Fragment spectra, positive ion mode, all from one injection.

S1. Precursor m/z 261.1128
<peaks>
81.0338	56 [C5H5O+]
105.0703	236 [C8H9+]
113.0601	65 [C6H9O2+]
121.0653	59 [C8H9O+]
131.0497	157 [C9H7O+]
132.0575	89
145.0654	48 [C10H9O+]
149.0602	999 [C9H9O2+]
150.0636	77
243.1023	64 [C15H15O3+ (loss of H2O)]
261.1129	246 [C15H17O4+ precursor]
</peaks>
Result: Composition C15H17O4+; not identified further. Class: Prenol lipids. Retention 3.5 min.

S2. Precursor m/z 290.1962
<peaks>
67.0547	48 [C5H7+]
81.0339	108 [C5H5O+]
81.0702	120 [C6H9+]
83.0859	52 [C6H11+]
91.0545	44 [C7H7+]
93.0702	68 [C7H9+]
95.0858	83 [C7H11+]
97.0651	58 [C6H9O+]
107.0859	111 [C8H11+]
109.1016	46 [C8H13+]
117.0701	45 [C9H9+]
121.0652	125 [C8H9O+]
125.0602	541 [C7H9O2+]
126.0635	48
126.0919	76
131.0859	44 [C10H11+]
133.1018	58 [C10H13+]
149.1332	48 [C11H17+]
159.1172	63 [C12H15+]
163.1485	135 [C12H19+]
166.0867	533
173.1331	96 [C13H17+]
190.0874	42
191.1438	202 [C13H19O+ (loss of CH9NO4)]
195.1388	999 [C12H19O2+ (loss of C2H9NO3)]
196.1422	135
209.1544	201 [C13H21O2+ (loss of CH7NO3)]
219.1385	87 [C14H19O2+ (loss of H9NO3)]
237.1490	404 [C14H21O3+ (loss of 2 H2O + NH3)]
238.1524	55
255.1598	158 [C14H23O4+ (loss of H2O + NH3)]
273.1857	41
</peaks>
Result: Ion C14H28NO5+, likely [M+NH4]+ of C14H24O5; structure open. Retention 3.5 min.

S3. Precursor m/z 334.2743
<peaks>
58.0657	170 [C3H8N+]
67.0547	231 [C5H7+]
69.0703	97 [C5H9+]
71.0860	122 [C5H11+]
79.0546	129 [C6H7+]
81.0338	218 [C5H5O+]
81.0702	318 [C6H9+]
83.0859	110 [C6H11+]
85.1014	76 [C6H13+]
91.0544	532 [C7H7+]
93.0701	146 [C7H9+]
95.0493	79 [C6H7O+]
95.0857	312 [C7H11+]
105.0702	86 [C8H9+]
107.0857	94 [C8H11+]
109.1015	161 [C8H13+]
113.0964	121 [C7H13O+]
119.0860	115 [C9H11+]
121.0651	95 [C8H9O+]
121.1017	107 [C9H13+]
123.1172	127 [C9H15+]
127.1122	88 [C8H15O+]
131.0861	107 [C10H11+]
133.1017	148 [C10H13+]
135.1172	118 [C10H15+]
145.1016	128 [C11H13+]
149.1330	90 [C11H17+]
151.1121	81 [C10H15O+]
158.1180	179 [C8H16NO2+]
159.1172	86 [C12H15+]
210.1132	75
242.2119	289 [C14H28NO2+ (loss of C7H8)]
279.2329	194 [C18H31O2+ (loss of C3H5N)]
280.2358	107
317.2481	131 [C21H33O2+ (loss of NH3)]
334.2746	999 [C21H36NO2+ precursor]
</peaks>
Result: Composition C21H36NO2+; not identified further. Retention 3.9 min.

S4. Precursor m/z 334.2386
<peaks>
55.0549	74 [C4H7+]
67.0547	71 [C5H7+]
71.0860	56 [C5H11+]
79.0546	46 [C6H7+]
81.0339	169 [C5H5O+]
81.0702	101 [C6H9+]
83.0859	53 [C6H11+]
91.0545	54 [C7H7+]
93.0701	60 [C7H9+]
95.0494	43 [C6H7O+]
95.0858	84 [C7H11+]
100.0760	60 [C5H10NO+]
101.0600	118 [C5H9O2+]
105.0703	51 [C8H9+]
107.0859	52 [C8H11+]
109.1016	48 [C8H13+]
118.0867	179 [C5H12NO2+]
119.0860	415 [C9H11+]
121.0653	47 [C8H9O+]
121.1016	61 [C9H13+]
131.0862	64 [C10H11+]
133.1018	45 [C10H13+]
140.1077	50 [C8H14NO+]
158.1180	999 [C8H16NO2+]
159.1218	102
203.1438	50 [C14H19O+]
210.1132	470 [C11H16NO3+]
217.1595	47 [C15H21O+]
235.1697	48 [C15H23O2+ (loss of C5H9NO)]
317.2487	49
334.2385	312 [C20H32NO3+ precursor]
</peaks>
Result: Composition C20H32NO3+; not identified further. Retention 3.6 min.

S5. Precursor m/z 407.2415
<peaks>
67.0547	43 [C5H7+]
79.0546	27 [C6H7+]
81.0702	57 [C6H9+]
91.8875	30
93.0700	36 [C7H9+]
95.0857	42 [C7H11+]
105.0702	32 [C8H9+]
107.0859	49 [C8H11+]
109.1017	53 [C8H13+]
119.0860	44 [C9H11+]
121.1017	62 [C9H13+]
133.1017	53 [C10H13+]
145.1019	36 [C11H13+]
147.1174	36 [C11H15+]
159.1172	38 [C12H15+]
161.1329	39 [C12H17+]
163.1118	26 [C11H15O+]
199.1488	27 [C15H19+]
202.0847	52
213.1645	56 [C16H21+]
215.1807	29 [C16H23+]
243.1386	34
279.1574	229 [C14H24NaO4+]
281.1366	287 [C13H22NaO5+]
282.1401	54
325.2534	47
347.2203	103 [C19H32NaO4+ (loss of C2H4O2)]
348.2239	34
349.2362	43 [C19H34NaO4+ (loss of C2H2O2)]
353.2484	106
354.2521	47
355.2643	53
371.2585	114
389.2307	37 [C21H34NaO5+ (loss of H2O)]
389.2696	46
407.2415	999 [C21H36NaO6+ precursor]
</peaks>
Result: Ion C21H36NaO6+, likely [M+Na]+ of C21H36O6; structure open. Retention 4.1 min.

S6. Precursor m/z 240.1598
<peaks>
67.0547	50 [C5H7+]
79.0546	45 [C6H7+]
81.0702	95 [C6H9+]
91.0545	46 [C7H7+]
95.0859	68 [C7H11+]
97.0651	60 [C6H9O+]
105.0702	95 [C8H9+]
107.0494	83 [C7H7O+]
107.0858	76 [C8H11+]
109.0651	56 [C7H9O+]
117.0702	44 [C9H9+]
119.0861	65 [C9H11+]
121.1018	81 [C9H13+]
125.0716	57
128.0712	77
133.1017	56 [C10H13+]
147.0810	43 [C10H11O+ (loss of C3H11NO2)]
152.1075	100 [C9H14NO+ (loss of C4H8O2)]
159.1173	563 [C12H15+ (loss of CH7NO3)]
160.1205	100
163.0758	628 [C10H11O2+ (loss of C3H11NO)]
164.0790	48
167.0528	59
177.0915	70 [C11H13O2+ (loss of C2H9NO)]
177.1276	60 [C12H17O+ (loss of CH5NO2)]
180.1026	81 [C10H14NO2+ (loss of C3H8O)]
193.1596	62
194.1183	82 [C11H16NO2+ (loss of C2H6O)]
196.1341	281 [C11H18NO2+ (loss of C2H4O)]
198.1136	265 [C10H16NO3+ (loss of C3H6)]
205.1231	999 [C13H17O2+ (loss of H2O + NH3)]
206.1265	158
221.1542	97
222.1498	79 [C13H20NO2+ (loss of H2O)]
224.0805	62
240.1599	112 [C13H22NO3+ precursor]
</peaks>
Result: Composition C13H22NO3+; not identified further. Retention 3.4 min.

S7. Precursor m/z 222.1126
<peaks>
81.0702	41 [C6H9+]
82.0655	46 [C5H8N+]
95.0858	44 [C7H11+]
110.0604	50 [C6H8NO+]
113.9641	48
120.0811	53 [C8H10N+]
124.0763	158 [C7H10NO+ (loss of C5H6O2)]
138.0556	103 [C7H8NO2+ (loss of C5H8O)]
141.9590	52
162.0917	999 [C10H12NO+ (loss of C2H4O2)]
163.0950	115
165.0551	154 [C9H9O3+ (loss of C3H7N)]
180.1025	614 [C10H14NO2+ (loss of C2H2O)]
181.1058	65
194.1184	71 [C11H16NO2+ (loss of CO)]
222.1130	659 [C12H16NO3+ precursor]
</peaks>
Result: Composition C12H16NO3+; not identified further. Retention 3.3 min.

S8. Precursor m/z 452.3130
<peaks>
69.0704	96 [C5H9+]
81.0702	187 [C6H9+]
83.0858	78 [C6H11+]
84.0811	197 [C5H10N+]
86.0968	82 [C5H12N+]
95.0608	102 [C5H7N2+]
95.0858	149 [C7H11+]
97.1015	79 [C7H13+]
99.0807	121 [C6H11O+]
104.1074	91 [C5H14NO+]
107.0496	85 [C7H7O+]
107.0860	101 [C8H11+]
109.1017	117 [C8H13+]
110.0717	793 [C5H8N3+]
112.0873	80 [C5H10N3+]
119.0861	168 [C9H11+]
121.0653	91 [C8H9O+]
121.1017	104 [C9H13+]
124.0763	235 [C7H10NO+]
125.0966	102 [C8H13O+]
126.0919	115 [C7H12NO+]
127.1122	102 [C8H15O+]
133.1017	76 [C10H13+]
149.0966	101 [C10H13O+]
156.0772	538 [C6H10N3O2+]
166.0868	90 [C9H12NO2+]
173.1334	83 [C13H17+]
180.1026	356 [C10H14NO2+]
225.0446	115
250.1081	85 [C13H16NO4+]
283.2020	122 [C15H27N2O3+]
326.1597	118
337.2131	122 [C18H29N2O4+]
355.2236	88 [C18H31N2O5+ (loss of C6H11N)]
406.3082	172 [C23H40N3O3+ (loss of CH2O2)]
452.3133	999 [C24H42N3O5+ precursor]
</peaks>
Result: Ion C24H42N3O5+, likely [M+H]+ of C24H41N3O5; structure open. Retention 3.6 min.
Chance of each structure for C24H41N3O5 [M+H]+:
  O=C(O)CCCCCCCCCCCCCCCCC(=O)NC(Cc1cnc[nH]1)C(=O)O (in silico) (14%)
  O=C(CCCCCCCC1OC1CCCCCCCCO)NC(Cc1cnc[nH]1)C(=O)O (in silico) (4%)
  something else (82%)

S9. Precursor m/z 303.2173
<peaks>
67.0547	77 [C5H7+]
69.0704	43 [C5H9+]
79.0546	58 [C6H7+]
81.0702	97 [C6H9+]
83.0859	58 [C6H11+]
86.0967	89
91.0545	41 [C7H7+]
93.0701	126 [C7H9+]
95.0858	88 [C7H11+]
107.0859	128 [C8H11+]
109.1014	44 [C8H13+]
119.0859	53 [C9H11+]
121.1016	301 [C9H13+]
124.0762	105
131.0861	64 [C10H11+]
133.1017	101 [C10H13+]
135.1173	108 [C10H15+]
137.0968	96 [C9H13O+]
147.1173	80 [C11H15+]
149.0967	43 [C10H13O+]
151.1121	65 [C10H15O+]
153.0912	57 [C9H13O2+]
180.1025	868
181.1058	47
203.1802	63 [C15H23+]
213.1644	86 [C16H21+ (loss of H10O5)]
231.1749	113 [C16H23O+ (loss of H8O4)]
249.1854	999 [C16H25O2+ (loss of 3 H2O)]
250.1889	184
267.1960	98 [C16H27O3+ (loss of 2 H2O)]
</peaks>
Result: Ion C16H31O5+, likely [M+H]+ of C16H30O5; structure open. Class: Fatty Acyls. Retention 3.9 min.

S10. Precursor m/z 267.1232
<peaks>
81.0702	82 [C6H9+]
95.0858	44 [C7H11+]
107.0858	73 [C8H11+]
122.0716	40
137.0604	161 [C8H9O2+]
147.0445	40 [C9H7O2+]
149.0602	68 [C9H9O2+]
149.0966	65 [C10H13O+]
153.0551	60 [C8H9O3+]
165.0551	999 [C9H9O3+]
166.0586	99
189.0917	128 [C12H13O2+ (loss of C2H6O3)]
193.0504	526 [C10H9O4+ (loss of C4H10O)]
194.0535	72
203.1074	161 [C13H15O2+ (loss of CH2O2 + H2O)]
207.1023	235 [C12H15O3+ (loss of C2H4O2)]
211.0608	416 [C10H11O5+ (loss of C4H8)]
212.0642	45
231.1020	59 [C14H15O3+ (loss of 2 H2O)]
249.1124	74 [C14H17O4+ (loss of H2O)]
249.1493	71
267.1229	120 [C14H19O5+ precursor]
</peaks>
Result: Ion C14H19O5+, likely [M+H]+ of C14H18O5; structure open. Retention 3.8 min.

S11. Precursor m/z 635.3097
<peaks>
55.0549	154 [C4H7+]
70.0656	110 [C4H8N+]
72.0812	83 [C4H10N+]
83.0859	120 [C6H11+]
84.0811	67 [C5H10N+]
86.0968	190 [C5H12N+]
89.0600	87
120.0813	78 [C8H10N+]
126.0918	105 [C7H12NO+]
133.0864	113
149.0602	56 [C9H9O2+]
159.0918	52 [C10H11N2+]
166.0869	95 [C9H12NO2+]
180.1025	461 [C10H14NO2+]
224.0664	137 [C9H10N3O4+]
283.1085	105 [C16H15N2O3+]
303.1713	82 [C17H23N2O3+]
343.1294	999 [C18H19N2O5+]
343.1648	45
344.1330	125
345.1572	85 [C17H21N4O4+]
359.1256	48 [C18H19N2O6+]
362.1568	46 [C14H24N3O8+]
388.1357	52
389.1461	53 [C18H21N4O6+]
510.2257	525 [C27H32N3O7+]
511.2292	240
545.6625	40
635.3077	77 [C34H43N4O8+ precursor]
</peaks>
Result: Ion C34H43N4O8+, likely [M+H]+ of C34H42N4O8; structure open. Class: Tetrapyrroles and derivatives. Retention 3.4 min.

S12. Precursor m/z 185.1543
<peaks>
55.0549	215 [C4H7+]
57.0341	93 [C3H5O+]
57.0705	244 [C4H9+]
67.0546	186 [C5H7+]
69.0704	693 [C5H9+]
71.0497	147 [C4H7O+]
71.0860	135 [C5H11+]
81.0703	188 [C6H9+]
83.0495	99 [C5H7O+]
83.0859	719 [C6H11+]
84.9600	370
85.0651	111 [C5H9O+]
93.0702	440 [C7H9+ (loss of C4H12O2)]
95.0858	229 [C7H11+ (loss of C4H10O2)]
97.0651	279 [C6H9O+ (loss of C5H12O)]
97.1015	159 [C7H13+ (loss of C4H8O2)]
102.0917	97
107.0858	383 [C8H11+ (loss of C3H10O2)]
109.1016	235 [C8H13+ (loss of C3H8O2)]
111.0807	279 [C7H11O+ (loss of C4H10O)]
114.9567	383
115.9545	131
115.9647	188
116.9522	123
116.9723	229
117.9801	296
119.9757	111
121.1017	320 [C9H13+ (loss of C2H8O2)]
125.0966	128 [C8H13O+ (loss of C3H8O)]
126.0554	94
126.0920	116
132.9673	97
149.1330	999 [C11H17+ (loss of 2 H2O)]
150.1364	208
161.9700	102
167.1434	476 [C11H19O+ (loss of H2O)]
</peaks>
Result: Composition C11H21O2+; not identified further. Retention 3.9 min.

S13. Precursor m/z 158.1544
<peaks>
57.0705	89 [C4H9+]
90.9769	44
102.0916	375 [C5H12NO+ (loss of C4H8)]
103.0949	19
106.9923	28
113.9642	21
125.0031	17
158.1544	999 [C9H20NO+ precursor]
</peaks>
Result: Composition C9H20NO+; not identified further. Retention 4.1 min.

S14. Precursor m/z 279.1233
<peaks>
81.0338	122 [C5H5O+]
105.0703	190 [C8H9+]
113.0601	194 [C6H9O2+]
120.0813	53
131.0497	116 [C9H7O+]
133.0653	75 [C9H9O+]
149.0239	48 [C8H5O3+]
149.0602	999 [C9H9O2+]
150.0636	93
234.1493	65
261.1127	287 [C15H17O4+ (loss of H2O)]
262.1161	67
262.1443	42
279.1234	565 [C15H19O5+ precursor]
</peaks>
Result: Composition C15H19O5+; not identified further. Retention 3.5 min.

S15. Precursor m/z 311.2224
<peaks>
55.0548	270 [C4H7+]
67.0547	374 [C5H7+]
69.0703	186 [C5H9+]
79.0545	187 [C6H7+]
81.0702	719 [C6H9+]
83.0858	361 [C6H11+]
91.0544	151 [C7H7+]
93.0701	382 [C7H9+]
95.0858	598 [C7H11+]
97.1016	177 [C7H13+]
107.0494	633 [C7H7O+]
107.0859	422 [C8H11+]
109.1016	397 [C8H13+]
119.0859	212 [C9H11+]
121.1017	446 [C9H13+]
123.1172	169 [C9H15+]
125.0966	206 [C8H13O+]
126.0919	646
131.0862	229 [C10H11+]
133.1017	435 [C10H13+]
135.1174	252 [C10H15+]
139.1124	165 [C9H15O+]
145.1018	208 [C11H13+]
147.1172	279 [C11H15+]
149.0965	338 [C10H13O+]
153.0915	185 [C9H13O2+]
159.1170	197 [C12H15+]
167.1072	243 [C10H15O2+]
194.1185	250
212.1288	875
257.1904	156 [C18H25O+ (loss of 3 H2O)]
275.2012	837 [C18H27O2+ (loss of 2 H2O)]
276.2051	155
293.2117	999 [C18H29O3+ (loss of H2O)]
294.2154	288
311.2209	163 [C18H31O4+ precursor]
</peaks>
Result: Composition C18H31O4+; not identified further. Retention 3.8 min.

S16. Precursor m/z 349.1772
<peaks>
81.0702	45 [C6H9+]
95.0858	51 [C7H11+]
229.1338	46 [C14H17N2O+]
243.1134	124 [C14H15N2O2+]
257.1291	639 [C15H17N2O2+ (loss of C3H8O3)]
258.1327	117
285.1241	999 [C16H17N2O3+ (loss of C2H8O2)]
286.1275	195
317.1503	381 [C17H21N2O4+ (loss of CH4O)]
318.1536	80
</peaks>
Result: Ion C18H25N2O5+, likely [M+H]+ of C18H24N2O5; structure open. Retention 3.7 min.

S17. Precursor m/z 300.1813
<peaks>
67.0547	158 [C5H7+]
79.0545	149 [C6H7+]
81.0702	297 [C6H9+]
91.0544	153 [C7H7+]
93.0701	341 [C7H9+]
95.0857	281 [C7H11+]
105.0702	215 [C8H9+]
107.0859	668 [C8H11+]
109.1016	102 [C8H13+]
119.0860	201 [C9H11+]
121.0653	450 [C8H9O+]
121.1016	257 [C9H13+]
131.0862	223 [C10H11+]
133.1018	150 [C10H13+]
135.1174	112 [C10H15+]
139.0760	999 [C8H11O2+]
144.0659	110
145.1018	269 [C11H13+]
147.1174	250 [C11H15+]
173.1328	211 [C13H17+]
183.1177	214 [C14H15+]
191.1077	156 [C12H15O2+]
191.1435	221 [C13H19O+]
201.1283	704 [C14H17O+ (loss of CH9NO4)]
202.1317	110
203.1440	186 [C14H19O+ (loss of CH7NO4)]
219.1386	725 [C14H19O2+ (loss of CH7NO3)]
220.1416	137
221.1543	236 [C14H21O2+ (loss of CH5NO3)]
229.1228	206 [C15H17O2+ (loss of H9NO3)]
237.1488	257 [C14H21O3+ (loss of CH5NO2)]
247.1334	777 [C15H19O3+ (loss of 2 H2O + NH3)]
247.1689	141
248.1372	149
265.1441	582 [C15H21O4+ (loss of H2O + NH3)]
266.1475	122
</peaks>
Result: Composition C15H26NO5+; not identified further. Retention 3.6 min.

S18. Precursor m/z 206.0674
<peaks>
88.0218	286 [C3H6NS+]
116.0533	999 [C5H10NS+ (loss of C3H6OS)]
117.0565	57
206.0675	132 [C8H16NOS2+ precursor]
</peaks>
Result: Ion C8H16NOS2+, likely [M+H]+ of C8H15NOS2; structure open. Retention 4.0 min.
Chance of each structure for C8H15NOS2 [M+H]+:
  oxiran-2-ylmethyl N,N-diethylcarbamodithioate, CCN(CC)C(=S)SCC1CO1 (17%)
  2-oxopropyl N,N-diethylcarbamodithioate, CCN(CC)C(=S)SCC(C)=O (9%)
  something else (74%)

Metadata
Sample origin: Homo sapiens
Acquired on: Q Exactive
Preparation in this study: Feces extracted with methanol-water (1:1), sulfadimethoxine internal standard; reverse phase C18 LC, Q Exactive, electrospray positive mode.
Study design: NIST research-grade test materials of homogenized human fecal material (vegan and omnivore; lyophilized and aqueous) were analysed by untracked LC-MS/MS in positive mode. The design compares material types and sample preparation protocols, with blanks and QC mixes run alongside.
Sample metadata: material form: lyophilized; method: Q Exactive, C18 reverse phase, positive mode; extract: methanol-water (1:1); treatment: omnivore diet; material: feces
Project: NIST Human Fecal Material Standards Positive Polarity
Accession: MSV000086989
